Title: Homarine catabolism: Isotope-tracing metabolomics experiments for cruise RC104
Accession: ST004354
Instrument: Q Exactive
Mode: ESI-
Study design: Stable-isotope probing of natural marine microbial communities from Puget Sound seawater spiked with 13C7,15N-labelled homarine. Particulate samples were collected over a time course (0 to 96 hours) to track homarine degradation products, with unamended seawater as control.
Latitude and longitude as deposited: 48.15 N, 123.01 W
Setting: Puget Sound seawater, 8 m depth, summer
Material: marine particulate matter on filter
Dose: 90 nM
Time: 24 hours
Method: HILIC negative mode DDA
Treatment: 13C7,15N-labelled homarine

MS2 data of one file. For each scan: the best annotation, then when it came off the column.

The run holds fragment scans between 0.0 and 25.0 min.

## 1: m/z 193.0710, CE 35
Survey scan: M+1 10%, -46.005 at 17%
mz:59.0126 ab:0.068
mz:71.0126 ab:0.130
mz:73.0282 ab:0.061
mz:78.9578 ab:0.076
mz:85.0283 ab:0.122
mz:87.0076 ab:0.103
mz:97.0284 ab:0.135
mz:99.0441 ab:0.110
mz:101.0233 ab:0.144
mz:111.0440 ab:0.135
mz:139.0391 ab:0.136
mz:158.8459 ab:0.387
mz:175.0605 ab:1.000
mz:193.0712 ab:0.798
Fragment formulas: 175.0605 C7H11O5-, 101.0233 C4H5O3-. Ion formula C7H13O6-; adduct and structure open. RT = 12.6 min

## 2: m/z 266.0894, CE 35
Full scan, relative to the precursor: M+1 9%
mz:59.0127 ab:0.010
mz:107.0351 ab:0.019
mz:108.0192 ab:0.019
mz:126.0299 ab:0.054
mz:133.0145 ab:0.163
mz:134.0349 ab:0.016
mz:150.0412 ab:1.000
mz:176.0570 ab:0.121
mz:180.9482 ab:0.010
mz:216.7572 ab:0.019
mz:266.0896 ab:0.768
Peaks explained: 150.0412 C5H4N5O-, 108.0192 C4H2N3O-, 107.0351 C4H3N4-. C10H13N5O4, seen as [M-H]-. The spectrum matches 2'-Deoxyguanosine, Nc1nc2c(ncn2C2CC(O)C(CO)O2)c(=O)[nH]1 (MSI level 2). RT = 8.1 min

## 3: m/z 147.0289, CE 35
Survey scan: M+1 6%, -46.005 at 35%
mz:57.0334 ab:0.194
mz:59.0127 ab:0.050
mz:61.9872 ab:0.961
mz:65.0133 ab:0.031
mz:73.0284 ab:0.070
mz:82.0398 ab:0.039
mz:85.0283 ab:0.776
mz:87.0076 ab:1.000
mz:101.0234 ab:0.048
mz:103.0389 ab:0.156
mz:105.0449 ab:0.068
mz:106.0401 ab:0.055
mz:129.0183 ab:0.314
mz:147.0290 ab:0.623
Main product ions: 87.0076 C3H3O3-, 85.0283 C4H5O2-. Ion formula C5H7O5-; adduct and structure open. RT = 13.2 min

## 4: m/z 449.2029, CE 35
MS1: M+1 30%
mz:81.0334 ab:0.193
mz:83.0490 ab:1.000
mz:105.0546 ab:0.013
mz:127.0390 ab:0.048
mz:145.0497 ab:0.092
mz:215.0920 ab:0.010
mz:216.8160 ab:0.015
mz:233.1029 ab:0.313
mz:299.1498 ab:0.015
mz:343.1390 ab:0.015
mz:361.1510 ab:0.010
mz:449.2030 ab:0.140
Ion C20H33O11-, likely [M-H]- of C20H34O11; structure open. Class: Carboxylic acids and derivatives. RT = 1.6 min.
Chance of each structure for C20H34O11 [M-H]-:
- O=C(O)CCCCC(=O)OCCOCCOC(=O)CCCCC(=O)OCCOCCO (in silico) 16%
- O=C(O)CCCCC(=O)OCCOCCOCCOCCOC(=O)CCCCC(=O)O 3%
- something else 81%

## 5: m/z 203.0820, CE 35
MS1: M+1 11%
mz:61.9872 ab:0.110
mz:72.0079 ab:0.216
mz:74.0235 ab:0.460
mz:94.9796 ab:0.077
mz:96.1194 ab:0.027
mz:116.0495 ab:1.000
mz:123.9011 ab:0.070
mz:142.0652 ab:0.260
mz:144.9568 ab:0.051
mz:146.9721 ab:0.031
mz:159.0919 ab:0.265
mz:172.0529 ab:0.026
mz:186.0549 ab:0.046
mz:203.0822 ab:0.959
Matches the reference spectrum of Tryptophan. Formula C11H12N2O2, ion [M-H]-, structure NC(Cc1c[nH]c2ccccc12)C(=O)O. (Organoheterocyclic compounds / Indoles and derivatives). RT = 8.6 min

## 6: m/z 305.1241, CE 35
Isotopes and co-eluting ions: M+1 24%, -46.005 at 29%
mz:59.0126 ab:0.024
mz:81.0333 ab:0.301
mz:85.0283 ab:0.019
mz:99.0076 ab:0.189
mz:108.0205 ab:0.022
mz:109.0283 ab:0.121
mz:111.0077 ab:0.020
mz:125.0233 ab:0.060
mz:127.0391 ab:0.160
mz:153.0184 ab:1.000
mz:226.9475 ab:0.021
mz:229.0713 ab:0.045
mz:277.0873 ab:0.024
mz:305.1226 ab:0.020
Best ion formula, uncertain: C13H21O8-. RT = 2.3 min

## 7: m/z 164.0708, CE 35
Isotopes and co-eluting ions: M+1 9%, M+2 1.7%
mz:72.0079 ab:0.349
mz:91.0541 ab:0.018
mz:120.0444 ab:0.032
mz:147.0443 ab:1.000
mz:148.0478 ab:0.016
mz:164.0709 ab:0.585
Best structure, with high confidence: Phenylalanine, NC(Cc1ccccc1)C(=O)O (C9H11NO2, [M-H]-). Class: Carboxylic acids and derivatives. RT = 6.8 min.
Chance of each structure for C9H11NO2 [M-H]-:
- Phenylalanine, NC(Cc1ccccc1)C(=O)O 97%
- something else 3%

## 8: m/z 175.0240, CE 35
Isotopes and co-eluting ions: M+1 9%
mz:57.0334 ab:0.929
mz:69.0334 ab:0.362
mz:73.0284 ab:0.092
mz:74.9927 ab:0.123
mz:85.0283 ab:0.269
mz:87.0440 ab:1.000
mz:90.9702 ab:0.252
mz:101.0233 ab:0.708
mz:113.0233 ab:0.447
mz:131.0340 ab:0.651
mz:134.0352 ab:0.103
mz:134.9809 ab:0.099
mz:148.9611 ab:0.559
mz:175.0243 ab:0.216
Ion C6H7O6-, likely [M-H]- of C6H8O6; structure open. RT = 13.4 min

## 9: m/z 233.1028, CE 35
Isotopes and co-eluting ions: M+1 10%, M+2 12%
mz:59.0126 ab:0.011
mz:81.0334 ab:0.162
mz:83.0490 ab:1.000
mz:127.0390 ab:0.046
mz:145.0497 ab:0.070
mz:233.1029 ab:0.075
Best ion formula, uncertain: C10H17O6-. Class: Hydroxy acids and derivatives. RT = 2.4 min.
Chance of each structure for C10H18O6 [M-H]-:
- 6-[2-(2-hydroxyethoxy)ethoxy]-6-oxohexanoic acid, O=C(O)CCCCC(=O)OCCOCCO 16%
- 6-(2,4-dihydroxybutoxy)-6-oxohexanoic acid, O=C(O)CCCCC(=O)OCC(O)CCO 3%
- something else 81%

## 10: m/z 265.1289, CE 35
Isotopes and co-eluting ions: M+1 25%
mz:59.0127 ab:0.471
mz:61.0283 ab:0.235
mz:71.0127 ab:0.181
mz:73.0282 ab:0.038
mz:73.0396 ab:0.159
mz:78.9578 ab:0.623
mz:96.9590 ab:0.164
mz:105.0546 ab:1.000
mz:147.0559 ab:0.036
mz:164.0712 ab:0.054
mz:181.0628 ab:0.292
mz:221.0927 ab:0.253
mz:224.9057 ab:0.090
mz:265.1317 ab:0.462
Ion C11H21O7-, likely [M-H]- of C11H22O7; structure open. Class: Carboxylic acids and derivatives. RT = 3.5 min.
Chance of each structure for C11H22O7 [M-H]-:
- O=C(O)CCOCCOCCOCCOCCO (in silico) 21%
- something else 79%

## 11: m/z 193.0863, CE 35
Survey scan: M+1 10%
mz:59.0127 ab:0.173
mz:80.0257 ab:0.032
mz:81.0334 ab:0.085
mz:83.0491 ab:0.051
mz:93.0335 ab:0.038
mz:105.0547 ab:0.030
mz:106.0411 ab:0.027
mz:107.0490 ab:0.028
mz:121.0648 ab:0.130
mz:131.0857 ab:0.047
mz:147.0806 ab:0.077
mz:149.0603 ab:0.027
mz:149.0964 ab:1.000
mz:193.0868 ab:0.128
Assigned ions: 149.0964 C10H13O-, 121.0648 C8H9O-, 59.0127 C2H3O2-. Best ion formula, uncertain: C11H13O3-. RT = 2.4 min

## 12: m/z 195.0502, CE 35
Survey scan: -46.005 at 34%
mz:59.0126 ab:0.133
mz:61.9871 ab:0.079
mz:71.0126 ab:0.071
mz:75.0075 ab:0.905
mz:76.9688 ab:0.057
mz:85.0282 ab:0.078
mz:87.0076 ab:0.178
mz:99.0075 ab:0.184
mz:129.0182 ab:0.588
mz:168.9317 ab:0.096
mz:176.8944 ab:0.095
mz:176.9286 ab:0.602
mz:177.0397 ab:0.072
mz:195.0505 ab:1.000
Ion formula C6H11O7-; adduct and structure open. Class: Organooxygen compounds. RT = 11.9 min

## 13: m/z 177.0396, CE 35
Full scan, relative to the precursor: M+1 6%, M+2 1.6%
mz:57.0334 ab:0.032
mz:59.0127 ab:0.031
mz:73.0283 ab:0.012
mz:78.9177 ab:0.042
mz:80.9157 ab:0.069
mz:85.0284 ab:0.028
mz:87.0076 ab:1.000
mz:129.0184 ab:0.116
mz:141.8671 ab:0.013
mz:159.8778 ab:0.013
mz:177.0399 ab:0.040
2-keto-3-deoxy-d-gluconic acid, C6H10O6, [M-H]-, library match (level 2). SMILES O=C(O)C(=O)CC(O)C(O)CO. RT = 10.1 min

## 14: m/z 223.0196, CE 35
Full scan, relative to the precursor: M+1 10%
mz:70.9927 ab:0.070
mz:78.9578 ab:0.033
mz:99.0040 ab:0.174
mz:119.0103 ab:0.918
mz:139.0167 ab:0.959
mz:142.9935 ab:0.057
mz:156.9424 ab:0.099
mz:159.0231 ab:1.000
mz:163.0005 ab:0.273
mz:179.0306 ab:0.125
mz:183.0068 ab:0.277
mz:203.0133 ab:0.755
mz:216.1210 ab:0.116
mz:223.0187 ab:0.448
Best ion formula, uncertain: C6H5F6O2-. RT = 1.5 min

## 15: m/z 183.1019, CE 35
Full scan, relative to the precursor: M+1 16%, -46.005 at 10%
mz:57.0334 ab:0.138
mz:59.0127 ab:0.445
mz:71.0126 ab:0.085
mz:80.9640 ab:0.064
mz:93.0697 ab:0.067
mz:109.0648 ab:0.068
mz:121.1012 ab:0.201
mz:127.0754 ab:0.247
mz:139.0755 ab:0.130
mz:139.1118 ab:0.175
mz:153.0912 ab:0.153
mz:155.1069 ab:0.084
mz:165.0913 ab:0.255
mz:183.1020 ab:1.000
Best ion formula, uncertain: C10H15O3-. May be an in-source fragment. RT = 2.3 min

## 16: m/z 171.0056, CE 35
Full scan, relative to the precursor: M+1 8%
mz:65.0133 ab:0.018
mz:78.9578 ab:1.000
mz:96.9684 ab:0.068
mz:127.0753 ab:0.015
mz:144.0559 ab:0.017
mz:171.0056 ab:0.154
Ion C3H8O6P-, likely [M-H]- of C3H9O6P; structure open. RT = 11.4 min.
Chance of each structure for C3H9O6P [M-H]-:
- Glycerol 3-phosphate, O=P(O)(O)OCC(O)CO 27%
- Glycerol 2-phosphate, O=P(O)(O)OC(CO)CO 23%
- something else 50%

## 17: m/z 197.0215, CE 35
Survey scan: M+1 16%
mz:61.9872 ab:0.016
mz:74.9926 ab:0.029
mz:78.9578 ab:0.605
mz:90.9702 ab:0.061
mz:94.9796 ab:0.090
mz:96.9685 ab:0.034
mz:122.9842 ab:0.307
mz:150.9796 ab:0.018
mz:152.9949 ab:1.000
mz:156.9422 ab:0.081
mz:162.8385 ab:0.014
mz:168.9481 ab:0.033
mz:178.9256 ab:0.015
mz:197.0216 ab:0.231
Peaks explained: 152.9949 C3H6O5P-, 122.9842 C2H4O4P-, 78.9578 O3P-. Ion formula C5H10O6P-; adduct and structure open. Class: Glycerophospholipids. RT = 11.4 min

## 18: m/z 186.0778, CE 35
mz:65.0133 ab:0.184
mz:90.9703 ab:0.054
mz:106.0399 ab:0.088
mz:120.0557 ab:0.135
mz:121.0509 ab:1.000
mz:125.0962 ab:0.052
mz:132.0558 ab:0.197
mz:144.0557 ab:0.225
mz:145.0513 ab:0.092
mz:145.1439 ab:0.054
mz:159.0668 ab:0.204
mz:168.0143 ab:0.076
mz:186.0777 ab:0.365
Ion C9H8N5-, likely [M-H]- of C9H9N5; structure open. RT = 13.2 min
